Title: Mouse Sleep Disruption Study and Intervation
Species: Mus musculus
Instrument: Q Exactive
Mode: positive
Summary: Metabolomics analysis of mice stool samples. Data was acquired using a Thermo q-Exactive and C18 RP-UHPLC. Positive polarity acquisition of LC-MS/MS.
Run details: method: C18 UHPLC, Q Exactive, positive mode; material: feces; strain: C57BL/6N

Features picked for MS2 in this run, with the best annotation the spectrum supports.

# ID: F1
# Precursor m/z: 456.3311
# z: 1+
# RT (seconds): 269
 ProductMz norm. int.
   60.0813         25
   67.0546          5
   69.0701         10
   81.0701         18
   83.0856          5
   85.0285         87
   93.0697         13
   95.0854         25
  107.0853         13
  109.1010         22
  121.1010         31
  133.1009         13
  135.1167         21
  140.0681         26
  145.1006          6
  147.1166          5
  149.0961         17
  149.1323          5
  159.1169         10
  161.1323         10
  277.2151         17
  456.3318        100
CAR 18:2;O2, C25H45NO6, [M+H]+; acylcarnitine by its class-specific fragments.
Fragment ions: 456.3318 = C25H46NO6+ precursor | 277.2151 = C18H29O2+ | 161.1323 = C12H17+ | 159.1169 = C12H15+ | 149.1323 = C11H17+ | 149.0961 = C10H13O+ | 147.1166 = C11H15+ | 145.1006 = C11H13+ | 135.1167 = C10H15+ | 133.1009 = C10H13+ | 121.1010 = C9H13+ | 109.1010 = C8H13+ | 107.0853 = C8H11+ | 95.0854 = C7H11+ | 93.0697 = C7H9+ | 85.0285 = C4H5O2+ | 83.0856 = C6H11+ | 81.0701 = C6H9+ | 69.0701 = C5H9+ | 67.0546 = C5H7+ | 60.0813 = C3H10N+

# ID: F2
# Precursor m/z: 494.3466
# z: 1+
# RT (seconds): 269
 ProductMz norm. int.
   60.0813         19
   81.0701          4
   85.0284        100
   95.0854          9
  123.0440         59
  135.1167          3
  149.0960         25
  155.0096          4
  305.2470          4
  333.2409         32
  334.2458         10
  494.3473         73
[M+H]+ of CAR 21:4;O2, C28H47NO6 (rule-based lipid annotation). The places of the oxygens and of any double bond are not determined.
Fragment ions: 494.3473 = C28H48NO6+ precursor | 333.2409 = C21H33O3+ | 149.0960 = C10H13O+ | 123.0440 = C7H7O2+ | 95.0854 = C7H11+ | 85.0284 = C4H5O2+ | 81.0701 = C6H9+ | 60.0813 = C3H10N+

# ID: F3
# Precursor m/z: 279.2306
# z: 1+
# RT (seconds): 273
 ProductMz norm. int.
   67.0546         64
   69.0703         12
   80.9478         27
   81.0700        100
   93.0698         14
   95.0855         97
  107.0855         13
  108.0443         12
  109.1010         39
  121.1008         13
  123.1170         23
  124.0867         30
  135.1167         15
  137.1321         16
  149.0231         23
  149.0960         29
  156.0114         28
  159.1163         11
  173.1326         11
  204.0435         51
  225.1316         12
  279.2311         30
The ion is C18H31O2+. (p = 1.00).
Fragment ions: 279.2311 = C18H31O2+ precursor | 149.0960 = C10H13O+ | 137.1321 = C10H17+ | 135.1167 = C10H15+ | 123.1170 = C9H15+ | 121.1008 = C9H13+ | 109.1010 = C8H13+ | 107.0855 = C8H11+ | 95.0855 = C7H11+ | 93.0698 = C7H9+ | 81.0700 = C6H9+ | 69.0703 = C5H9+ | 67.0546 = C5H7+

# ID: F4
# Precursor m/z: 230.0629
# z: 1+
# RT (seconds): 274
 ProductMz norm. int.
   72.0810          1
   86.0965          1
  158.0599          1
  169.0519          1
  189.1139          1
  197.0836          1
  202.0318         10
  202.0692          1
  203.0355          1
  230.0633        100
C13H12NOS+; most likely C13H11NOS as [M+H]+. No structure assigned. (p = 0.91).
Chance of each structure for C13H11NOS [M+H]+: CCN1C(=O)c2cccc3c(S)ccc1c23 (in silico), p=13% | other, p=87%
Fragment ions: 230.0633 = C13H12NOS+ precursor | 202.0692 = C12H12NS+ (CO lost) | 202.0318 = C11H8NOS+ (C2H4 lost) | 158.0599 = C10H8NO+ (C3H4S lost)

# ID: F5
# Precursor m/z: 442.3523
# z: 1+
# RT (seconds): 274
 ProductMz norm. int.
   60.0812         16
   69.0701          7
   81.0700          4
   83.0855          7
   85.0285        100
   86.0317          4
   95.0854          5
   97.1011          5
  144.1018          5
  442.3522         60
[M+H]+ of CAR 18:1;O, C25H47NO5 (rule-based lipid annotation). Only the carbons, unsaturation and extra oxygens of the chain are known.
Fragment ions: 442.3522 = C25H48NO5+ precursor | 144.1018 = C7H14NO2+ | 97.1011 = C7H13+ | 95.0854 = C7H11+ | 85.0285 = C4H5O2+ | 83.0855 = C6H11+ | 81.0700 = C6H9+ | 69.0701 = C5H9+ | 60.0812 = C3H10N+
